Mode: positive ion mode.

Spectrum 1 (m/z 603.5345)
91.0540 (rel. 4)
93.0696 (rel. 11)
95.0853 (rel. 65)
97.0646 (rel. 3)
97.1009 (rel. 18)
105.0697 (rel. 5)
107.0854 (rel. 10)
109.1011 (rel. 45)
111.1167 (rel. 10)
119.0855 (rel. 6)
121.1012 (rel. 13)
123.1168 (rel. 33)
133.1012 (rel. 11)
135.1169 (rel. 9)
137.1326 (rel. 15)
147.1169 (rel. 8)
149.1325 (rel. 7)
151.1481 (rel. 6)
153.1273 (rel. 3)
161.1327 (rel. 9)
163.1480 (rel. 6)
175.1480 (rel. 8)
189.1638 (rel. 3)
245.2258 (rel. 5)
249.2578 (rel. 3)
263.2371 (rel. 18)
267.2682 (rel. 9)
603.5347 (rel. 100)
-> Likely formula C39H72O5 ([M+H-H2O]+, ion C39H71O4+). Likely class: Glycerolipids. Elutes at 1048 s.
Assigned peaks: 603.5347 = C39H71O4+ (precursor); 267.2682 = C18H35O+; 263.2371 = C18H31O+; 249.2578 = C18H33+; 245.2258 = C18H29+; 189.1638 = C14H21+; 175.1480 = C13H19+; 163.1480 = C12H19+; 161.1327 = C12H17+; 153.1273 = C10H17O+; 151.1481 = C11H19+; 149.1325 = C11H17+; 147.1169 = C11H15+; 137.1326 = C10H17+; 135.1169 = C10H15+; 133.1012 = C10H13+; 123.1168 = C9H15+; 121.1012 = C9H13+; 119.0855 = C9H11+; 111.1167 = C8H15+; 109.1011 = C8H13+; 107.0854 = C8H11+; 105.0697 = C8H9+; 97.1009 = C7H13+; 97.0646 = C6H9O+; 95.0853 = C7H11+; 93.0696 = C7H9+; 91.0540 = C7H7+

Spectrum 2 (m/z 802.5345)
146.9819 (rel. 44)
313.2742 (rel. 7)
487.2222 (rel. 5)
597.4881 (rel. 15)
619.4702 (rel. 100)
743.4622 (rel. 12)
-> Likely formula C44H78NO8P ([M+Na]+, ion C44H78NNaO8P+). Likely class: Glycerophospholipids. Elutes at 1050 s.
Assigned peaks: 743.4622 = C41H69NaO8P+; 487.2222 = C25H37NaO6P+; 313.2742 = C19H37O3+; 146.9819 = C2H5NaO4P+

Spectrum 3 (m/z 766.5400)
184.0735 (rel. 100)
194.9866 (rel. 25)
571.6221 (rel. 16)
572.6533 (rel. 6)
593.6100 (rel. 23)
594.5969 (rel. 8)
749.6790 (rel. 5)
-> Level 4: C43H77NO8P+. Elutes at 975 s.
Assigned peaks: 184.0735 = C5H15NO4P+

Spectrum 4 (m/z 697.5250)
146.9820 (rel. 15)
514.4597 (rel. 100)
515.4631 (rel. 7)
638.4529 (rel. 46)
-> [M+Na]+ of SM 32:1;O2, C37H75N2O6P. Elutes at 954 s.
Assigned peaks: 638.4529 = C34H66NNaO6P+; 514.4597 = C32H61NNaO2+; 146.9820 = C2H5NaO4P+

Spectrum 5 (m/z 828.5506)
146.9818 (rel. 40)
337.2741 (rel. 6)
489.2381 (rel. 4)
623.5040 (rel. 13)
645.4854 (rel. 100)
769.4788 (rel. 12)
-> Likely formula C46H80NO8P ([M+Na]+, ion C46H80NNaO8P+). Likely class: Glycerophospholipids. Elutes at 1041 s.
Assigned peaks: 769.4788 = C43H71NaO8P+; 489.2381 = C25H39NaO6P+; 337.2741 = C21H37O3+; 146.9818 = C2H5NaO4P+

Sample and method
Organism: Homo sapiens
MS platform: LTQ Velos ETD
Study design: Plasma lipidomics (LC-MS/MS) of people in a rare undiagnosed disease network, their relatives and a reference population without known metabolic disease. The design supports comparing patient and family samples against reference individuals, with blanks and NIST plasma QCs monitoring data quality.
Method: LC-MS/MS lipidomics positive mode
Clinical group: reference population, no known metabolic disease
Material: blood plasma
Dataset: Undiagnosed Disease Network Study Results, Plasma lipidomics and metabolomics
